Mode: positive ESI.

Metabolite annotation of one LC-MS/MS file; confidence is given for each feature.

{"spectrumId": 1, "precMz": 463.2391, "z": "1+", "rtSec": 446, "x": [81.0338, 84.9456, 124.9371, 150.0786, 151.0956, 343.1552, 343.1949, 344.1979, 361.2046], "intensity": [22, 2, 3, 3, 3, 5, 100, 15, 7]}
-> Unassigned.

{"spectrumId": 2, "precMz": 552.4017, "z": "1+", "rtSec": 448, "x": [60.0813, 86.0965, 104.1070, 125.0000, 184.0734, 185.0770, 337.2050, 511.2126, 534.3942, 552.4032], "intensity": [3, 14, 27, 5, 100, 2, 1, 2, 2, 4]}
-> Fragments are those of a lysophosphatidylcholine. Mass fits LPC 20:0, C28H58NO7P, as [M+H]+. The spectrum gives chain length, not branching or attachment site.
Fragment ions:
- 552.4032 precursor
- 184.0734 C5H15NO4P+
- 125.0000 C2H6O4P+
- 104.1070 C5H14NO+
- 86.0965 C5H12N+

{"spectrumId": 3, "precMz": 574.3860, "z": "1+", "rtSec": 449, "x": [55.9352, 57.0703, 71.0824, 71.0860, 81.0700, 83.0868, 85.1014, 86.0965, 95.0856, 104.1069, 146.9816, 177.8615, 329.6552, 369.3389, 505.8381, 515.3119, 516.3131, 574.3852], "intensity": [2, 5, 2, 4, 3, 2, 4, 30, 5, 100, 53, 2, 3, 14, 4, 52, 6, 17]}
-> Likely formula C28H58NO7P ([M+Na]+, ion C28H58NNaO7P+). Class: Glycerophospholipids. Estimated probability 0.99.
Fragment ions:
- 574.3852 precursor
- 515.3119 C25H49NaO7P+ (loss of C3H9N)
- 369.3389 C26H43N+•
- 146.9816 C2H5NaO4P+
- 104.1069 C5H14NO+
- 95.0856 C7H11+
- 86.0965 C5H12N+
- 71.0860 C5H11+
- 57.0703 C4H9+

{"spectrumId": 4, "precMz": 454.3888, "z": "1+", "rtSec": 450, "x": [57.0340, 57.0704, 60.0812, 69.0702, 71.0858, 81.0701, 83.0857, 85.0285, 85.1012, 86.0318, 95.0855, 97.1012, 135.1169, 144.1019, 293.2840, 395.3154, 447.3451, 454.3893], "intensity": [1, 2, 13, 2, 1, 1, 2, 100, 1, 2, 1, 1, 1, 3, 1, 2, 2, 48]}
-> acylcarnitine; CAR 20:1; C27H51NO4; [M+H]+.
Fragment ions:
- 454.3893 precursor
- 85.0285 C4H5O2+
- 60.0812 C3H10N+

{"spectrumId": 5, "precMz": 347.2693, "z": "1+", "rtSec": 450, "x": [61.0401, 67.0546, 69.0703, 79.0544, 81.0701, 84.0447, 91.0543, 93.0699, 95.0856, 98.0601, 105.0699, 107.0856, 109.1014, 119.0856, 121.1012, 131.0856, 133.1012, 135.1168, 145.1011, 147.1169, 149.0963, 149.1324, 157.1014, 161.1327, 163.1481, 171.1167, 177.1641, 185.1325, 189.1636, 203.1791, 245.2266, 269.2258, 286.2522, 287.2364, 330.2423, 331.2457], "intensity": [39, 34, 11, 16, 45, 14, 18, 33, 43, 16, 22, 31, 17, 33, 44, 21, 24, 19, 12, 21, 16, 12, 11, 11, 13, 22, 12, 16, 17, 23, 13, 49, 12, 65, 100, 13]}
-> Likely formula C21H34N2O2 ([M+H]+, ion C21H35N2O2+). Estimated probability 0.87.
Candidates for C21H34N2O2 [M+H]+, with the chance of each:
- CCCCCC=CCC=CCC=CCC=CCCCC(=O)NC(N)=O (in silico) (19%)
- something else (81%)
Fragment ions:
- 330.2423 C21H32NO2+ (loss of NH3)
- 287.2364 C20H31O+ (loss of CH4N2O)
- 286.2522 C20H32N+ (loss of CH3NO2)
- 269.2258 C20H29+ (loss of CH6N2O2)
- 245.2266 C18H29+
- 203.1791 C15H23+
- 189.1636 C14H21+
- 185.1325 C14H17+
- 177.1641 C13H21+
- 171.1167 C13H15+
- 163.1481 C12H19+
- 161.1327 C12H17+
- 157.1014 C12H13+
- 149.1324 C11H17+
- 149.0963 C10H13O+
- 147.1169 C11H15+
- 145.1011 C11H13+
- 135.1168 C10H15+
- 133.1012 C10H13+
- 131.0856 C10H11+
- 121.1012 C9H13+
- 119.0856 C9H11+
- 109.1014 C8H13+
- 107.0856 C8H11+
- 105.0699 C8H9+
- 98.0601 C5H8NO+
- 95.0856 C7H11+
- 93.0699 C7H9+
- 91.0543 C7H7+
- 84.0447 C4H6NO+
- 81.0701 C6H9+
- 79.0544 C6H7+
- 69.0703 C5H9+
- 67.0546 C5H7+

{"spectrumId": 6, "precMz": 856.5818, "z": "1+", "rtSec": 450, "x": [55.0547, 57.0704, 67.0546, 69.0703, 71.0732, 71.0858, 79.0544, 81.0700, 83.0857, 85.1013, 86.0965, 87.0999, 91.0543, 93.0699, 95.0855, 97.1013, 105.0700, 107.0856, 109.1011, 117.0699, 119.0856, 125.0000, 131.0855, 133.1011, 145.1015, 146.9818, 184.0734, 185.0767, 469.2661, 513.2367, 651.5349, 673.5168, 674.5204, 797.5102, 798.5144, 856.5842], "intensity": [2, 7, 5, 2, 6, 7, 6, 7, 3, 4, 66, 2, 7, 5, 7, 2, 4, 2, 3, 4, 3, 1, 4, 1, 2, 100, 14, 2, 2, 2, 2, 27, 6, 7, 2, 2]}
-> [M+Na]+ of PC 40:6, C48H84NO8P. Estimated probability 0.91.
Fragment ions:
- 856.5842 precursor
- 797.5102 C45H75NaO8P+ (loss of C3H9N)
- 146.9818 C2H5NaO4P+
- 105.0700 C8H9+
- 95.0855 C7H11+
- 93.0699 C7H9+
- 91.0543 C7H7+
- 86.0965 C5H12N+
- 85.1013 C6H13+
- 81.0700 C6H9+
- 79.0544 C6H7+
- 71.0858 C5H11+
- 67.0546 C5H7+
- 57.0704 C4H9+

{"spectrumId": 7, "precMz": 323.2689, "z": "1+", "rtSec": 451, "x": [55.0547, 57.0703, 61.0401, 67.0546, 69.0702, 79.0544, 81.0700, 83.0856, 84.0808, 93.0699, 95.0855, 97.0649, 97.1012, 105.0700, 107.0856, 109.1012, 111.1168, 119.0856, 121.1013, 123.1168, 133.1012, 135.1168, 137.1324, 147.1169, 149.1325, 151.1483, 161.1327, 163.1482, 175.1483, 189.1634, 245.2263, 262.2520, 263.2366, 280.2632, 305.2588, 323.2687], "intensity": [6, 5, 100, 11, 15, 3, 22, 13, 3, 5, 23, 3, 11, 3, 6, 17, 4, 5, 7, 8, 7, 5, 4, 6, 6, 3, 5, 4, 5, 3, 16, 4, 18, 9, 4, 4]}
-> Level 4: C19H35N2O2+.
Fragment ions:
- 323.2687 precursor
- 280.2632 C18H34NO+ (loss of HNCO)
- 263.2366 C18H31O+ (loss of CH4N2O)
- 262.2520 C18H32N+ (loss of CH3NO2)
- 245.2263 C18H29+ (loss of CH6N2O2)
- 175.1483 C13H19+
- 163.1482 C12H19+
- 161.1327 C12H17+
- 149.1325 C11H17+
- 147.1169 C11H15+
- 137.1324 C10H17+
- 135.1168 C10H15+
- 133.1012 C10H13+
- 123.1168 C9H15+
- 121.1013 C9H13+
- 119.0856 C9H11+
- 109.1012 C8H13+
- 107.0856 C8H11+
- 97.1012 C7H13+
- 95.0855 C7H11+
- 93.0699 C7H9+
- 83.0856 C6H11+
- 81.0700 C6H9+
- 69.0702 C5H9+
- 67.0546 C5H7+
- 57.0703 C4H9+
- 55.0547 C4H7+

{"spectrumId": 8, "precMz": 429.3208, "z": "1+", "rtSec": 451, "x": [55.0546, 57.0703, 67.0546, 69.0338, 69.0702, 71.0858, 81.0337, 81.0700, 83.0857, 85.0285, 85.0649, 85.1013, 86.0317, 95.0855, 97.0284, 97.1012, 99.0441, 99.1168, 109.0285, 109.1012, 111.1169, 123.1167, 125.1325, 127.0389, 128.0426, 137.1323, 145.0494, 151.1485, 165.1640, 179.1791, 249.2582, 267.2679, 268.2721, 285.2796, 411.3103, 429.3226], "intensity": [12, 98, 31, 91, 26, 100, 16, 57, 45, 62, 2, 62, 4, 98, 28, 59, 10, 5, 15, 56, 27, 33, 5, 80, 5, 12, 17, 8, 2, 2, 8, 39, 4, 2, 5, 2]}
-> Composition C24H45O6+; not identified further. Estimated probability 0.99.
Fragment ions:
- 429.3226 precursor
- 411.3103 C24H43O5+ (loss of H2O)
- 267.2679 C18H35O+
- 249.2582 C18H33+
- 151.1485 C11H19+
- 145.0494 C6H9O4+
- 137.1323 C10H17+
- 127.0389 C6H7O3+
- 125.1325 C9H17+
- 123.1167 C9H15+
- 111.1169 C8H15+
- 109.1012 C8H13+
- 109.0285 C6H5O2+
- 99.1168 C7H15+
- 99.0441 C5H7O2+
- 97.1012 C7H13+
- 97.0284 C5H5O2+
- 95.0855 C7H11+
- 85.1013 C6H13+
- 85.0285 C4H5O2+
- 83.0857 C6H11+
- 81.0700 C6H9+
- 81.0337 C5H5O+
- 71.0858 C5H11+
- 69.0702 C5H9+
- 69.0338 C4H5O+
- 67.0546 C5H7+
- 57.0703 C4H9+
- 55.0546 C4H7+

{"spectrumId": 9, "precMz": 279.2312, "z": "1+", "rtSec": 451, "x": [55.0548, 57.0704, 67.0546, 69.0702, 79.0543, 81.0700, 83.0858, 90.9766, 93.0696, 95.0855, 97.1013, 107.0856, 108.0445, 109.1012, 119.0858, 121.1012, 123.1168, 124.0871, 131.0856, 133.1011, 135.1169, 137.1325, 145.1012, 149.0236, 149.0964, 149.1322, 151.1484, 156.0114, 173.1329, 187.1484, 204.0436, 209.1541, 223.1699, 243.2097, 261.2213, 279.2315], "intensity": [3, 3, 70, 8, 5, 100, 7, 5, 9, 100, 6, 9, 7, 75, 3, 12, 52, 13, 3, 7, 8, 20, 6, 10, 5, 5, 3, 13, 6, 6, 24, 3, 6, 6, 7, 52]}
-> Composition C18H31O2+; not identified further. Class: Fatty Acyls. Estimated probability 1.00.
Fragment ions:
- 279.2315 precursor
- 261.2213 C18H29O+ (loss of H2O)
- 223.1699 C14H23O2+ (loss of C4H8)
- 149.1322 C11H17+
- 149.0964 C10H13O+
- 145.1012 C11H13+
- 137.1325 C10H17+
- 135.1169 C10H15+
- 133.1011 C10H13+
- 123.1168 C9H15+
- 121.1012 C9H13+
- 109.1012 C8H13+
- 107.0856 C8H11+
- 97.1013 C7H13+
- 95.0855 C7H11+
- 93.0696 C7H9+
- 83.0858 C6H11+
- 81.0700 C6H9+
- 79.0543 C6H7+
- 69.0702 C5H9+
- 67.0546 C5H7+

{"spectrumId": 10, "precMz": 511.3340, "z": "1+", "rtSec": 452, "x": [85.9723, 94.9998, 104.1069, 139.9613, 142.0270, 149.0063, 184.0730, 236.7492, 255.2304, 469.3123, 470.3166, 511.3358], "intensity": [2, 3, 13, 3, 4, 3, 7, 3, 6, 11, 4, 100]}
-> No annotation.

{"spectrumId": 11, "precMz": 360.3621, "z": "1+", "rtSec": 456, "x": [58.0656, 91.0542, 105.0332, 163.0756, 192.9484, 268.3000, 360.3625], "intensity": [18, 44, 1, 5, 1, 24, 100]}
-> [M]+ of C25H46N: Cetalkonium, CCCCCCCCCCCCCCCC[N+](C)(C)Cc1ccccc1, or an isomer much like it. Class: Benzene and substituted derivatives. Estimated probability 0.97.
Candidates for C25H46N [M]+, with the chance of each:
- Cetalkonium, CCCCCCCCCCCCCCCC[N+](C)(C)Cc1ccccc1 (97%)
- something else (3%)
Fragment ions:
- 360.3625 precursor
- 268.3000 C18H38N+ (loss of C7H8)
- 91.0542 C7H7+
- 58.0656 C3H8N+

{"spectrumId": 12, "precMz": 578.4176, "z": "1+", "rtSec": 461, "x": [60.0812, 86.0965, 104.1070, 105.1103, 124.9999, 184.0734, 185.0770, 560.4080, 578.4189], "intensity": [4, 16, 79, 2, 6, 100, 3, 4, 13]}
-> Fragments are those of a lysophosphatidylcholine. Mass fits LPC 22:1, C30H60NO7P, as [M+H]+. Double-bond position and branching are not determined.
Fragment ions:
- 578.4189 precursor
- 560.4080 C30H59NO6P+ (loss of H2O)
- 184.0734 C5H15NO4P+
- 124.9999 C2H6O4P+
- 104.1070 C5H14NO+
- 86.0965 C5H12N+
- 60.0812 C3H10N+

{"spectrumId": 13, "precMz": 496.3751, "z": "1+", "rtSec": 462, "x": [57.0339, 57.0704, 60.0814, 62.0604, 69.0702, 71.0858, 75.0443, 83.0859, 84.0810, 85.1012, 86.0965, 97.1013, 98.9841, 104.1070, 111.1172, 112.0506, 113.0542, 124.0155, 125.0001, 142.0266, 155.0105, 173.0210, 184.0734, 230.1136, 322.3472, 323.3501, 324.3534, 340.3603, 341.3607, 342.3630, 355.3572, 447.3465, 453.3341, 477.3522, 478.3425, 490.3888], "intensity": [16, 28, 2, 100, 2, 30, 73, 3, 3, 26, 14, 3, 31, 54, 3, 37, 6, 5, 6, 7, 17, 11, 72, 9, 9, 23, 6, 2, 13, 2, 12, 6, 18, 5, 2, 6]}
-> Composition C25H55NO6P+; not identified further. Class: Glycerophospholipids. Estimated probability 1.00.
Fragment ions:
- 453.3341 C23H50O6P+ (loss of C2H5N)
- 355.3572 C23H47O2+
- 322.3472 C22H44N+
- 184.0734 C5H15NO4P+
- 173.0210 C3H10O6P+
- 155.0105 C3H8O5P+
- 142.0266 C2H9NO4P+
- 125.0001 C2H6O4P+
- 124.0155 C2H7NO3P+
- 104.1070 C5H14NO+
- 98.9841 H4O4P+
- 86.0965 C5H12N+
- 85.1012 C6H13+
- 75.0443 C3H7O2+
- 71.0858 C5H11+
- 62.0604 C2H8NO+
- 57.0704 C4H9+
- 57.0339 C3H5O+

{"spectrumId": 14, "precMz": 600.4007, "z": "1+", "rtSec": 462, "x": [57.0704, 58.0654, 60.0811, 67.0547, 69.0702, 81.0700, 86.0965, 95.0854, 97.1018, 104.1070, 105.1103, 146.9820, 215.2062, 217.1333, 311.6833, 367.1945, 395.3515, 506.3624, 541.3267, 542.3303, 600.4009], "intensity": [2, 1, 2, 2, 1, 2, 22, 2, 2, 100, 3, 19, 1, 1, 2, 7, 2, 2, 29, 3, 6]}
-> [M+Na]+ of LPC 22:1, C30H60NO7P. Estimated probability 0.93.
Fragment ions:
- 600.4009 precursor
- 541.3267 C27H51NaO7P+ (loss of C3H9N)
- 146.9820 C2H5NaO4P+
- 104.1070 C5H14NO+
- 86.0965 C5H12N+

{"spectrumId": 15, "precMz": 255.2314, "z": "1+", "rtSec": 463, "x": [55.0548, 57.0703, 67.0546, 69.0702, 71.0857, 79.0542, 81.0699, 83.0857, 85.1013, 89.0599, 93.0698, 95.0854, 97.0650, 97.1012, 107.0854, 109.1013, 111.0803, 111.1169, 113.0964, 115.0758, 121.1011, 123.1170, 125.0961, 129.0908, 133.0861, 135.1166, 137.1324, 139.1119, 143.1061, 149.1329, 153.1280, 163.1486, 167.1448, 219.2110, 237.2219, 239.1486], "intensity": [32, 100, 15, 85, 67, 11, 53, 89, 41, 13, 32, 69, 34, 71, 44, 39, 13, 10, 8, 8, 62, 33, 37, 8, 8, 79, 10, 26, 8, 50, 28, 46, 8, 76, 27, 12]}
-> Composition C16H31O2+; not identified further. Class: Fatty Acyls. Estimated probability 1.00.
Fragment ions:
- 237.2219 C16H29O+ (loss of H2O)
- 219.2110 C16H27+ (loss of 2 H2O)
- 153.1280 C10H17O+
- 143.1061 C8H15O2+
- 139.1119 C9H15O+
- 137.1324 C10H17+
- 135.1166 C10H15+
- 129.0908 C7H13O2+
- 125.0961 C8H13O+
- 123.1170 C9H15+
- 121.1011 C9H13+
- 115.0758 C6H11O2+
- 113.0964 C7H13O+
- 111.1169 C8H15+
- 111.0803 C7H11O+
- 109.1013 C8H13+
- 107.0854 C8H11+
- 97.1012 C7H13+
- 97.0650 C6H9O+
- 95.0854 C7H11+
- 93.0698 C7H9+
- 85.1013 C6H13+
- 83.0857 C6H11+
- 81.0699 C6H9+
- 79.0542 C6H7+
- 71.0857 C5H11+
- 69.0702 C5H9+
- 67.0546 C5H7+
- 57.0703 C4H9+
- 55.0548 C4H7+

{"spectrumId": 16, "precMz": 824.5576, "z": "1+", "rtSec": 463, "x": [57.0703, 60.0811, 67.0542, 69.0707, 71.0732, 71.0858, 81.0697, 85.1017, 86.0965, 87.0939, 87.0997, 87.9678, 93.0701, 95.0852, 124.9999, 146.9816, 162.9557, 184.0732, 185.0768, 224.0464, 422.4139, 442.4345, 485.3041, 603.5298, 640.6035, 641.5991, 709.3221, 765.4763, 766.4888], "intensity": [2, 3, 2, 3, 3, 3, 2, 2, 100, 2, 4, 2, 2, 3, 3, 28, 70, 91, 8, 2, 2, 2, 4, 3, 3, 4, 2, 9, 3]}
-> No confident match or formula.

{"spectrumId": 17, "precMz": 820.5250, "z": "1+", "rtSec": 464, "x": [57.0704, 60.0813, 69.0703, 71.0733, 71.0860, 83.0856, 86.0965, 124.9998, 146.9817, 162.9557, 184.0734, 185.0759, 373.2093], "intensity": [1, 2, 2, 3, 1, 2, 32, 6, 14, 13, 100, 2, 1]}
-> No confident match or formula.

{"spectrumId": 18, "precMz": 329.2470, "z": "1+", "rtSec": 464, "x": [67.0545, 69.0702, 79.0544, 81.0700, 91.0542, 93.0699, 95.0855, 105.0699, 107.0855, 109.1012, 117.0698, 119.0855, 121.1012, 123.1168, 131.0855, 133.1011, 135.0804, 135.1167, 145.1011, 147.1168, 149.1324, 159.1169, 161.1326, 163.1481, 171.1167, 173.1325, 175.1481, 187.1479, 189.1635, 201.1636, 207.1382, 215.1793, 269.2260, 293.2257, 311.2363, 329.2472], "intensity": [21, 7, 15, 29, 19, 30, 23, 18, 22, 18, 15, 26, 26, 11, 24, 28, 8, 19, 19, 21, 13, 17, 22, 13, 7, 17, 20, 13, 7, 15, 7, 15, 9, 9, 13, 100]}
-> Composition C22H33O2+; not identified further. Class: Fatty Acyls. Estimated probability 1.00.
Fragment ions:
- 329.2472 precursor
- 311.2363 C22H31O+ (loss of H2O)
- 293.2257 C22H29+ (loss of 2 H2O)
- 269.2260 C20H29+ (loss of C2H4O2)
- 215.1793 C16H23+
- 207.1382 C13H19O2+
- 201.1636 C15H21+
- 189.1635 C14H21+
- 187.1479 C14H19+
- 175.1481 C13H19+
- 173.1325 C13H17+
- 171.1167 C13H15+
- 163.1481 C12H19+
- 161.1326 C12H17+
- 159.1169 C12H15+
- 149.1324 C11H17+
- 147.1168 C11H15+
- 145.1011 C11H13+
- 135.1167 C10H15+
- 135.0804 C9H11O+
- 133.1011 C10H13+
- 131.0855 C10H11+
- 123.1168 C9H15+
- 121.1012 C9H13+
- 119.0855 C9H11+
- 117.0698 C9H9+
- 109.1012 C8H13+
- 107.0855 C8H11+
- 105.0699 C8H9+
- 95.0855 C7H11+
- 93.0699 C7H9+
- 91.0542 C7H7+
- 81.0700 C6H9+
- 79.0544 C6H7+
- 69.0702 C5H9+
- 67.0545 C5H7+
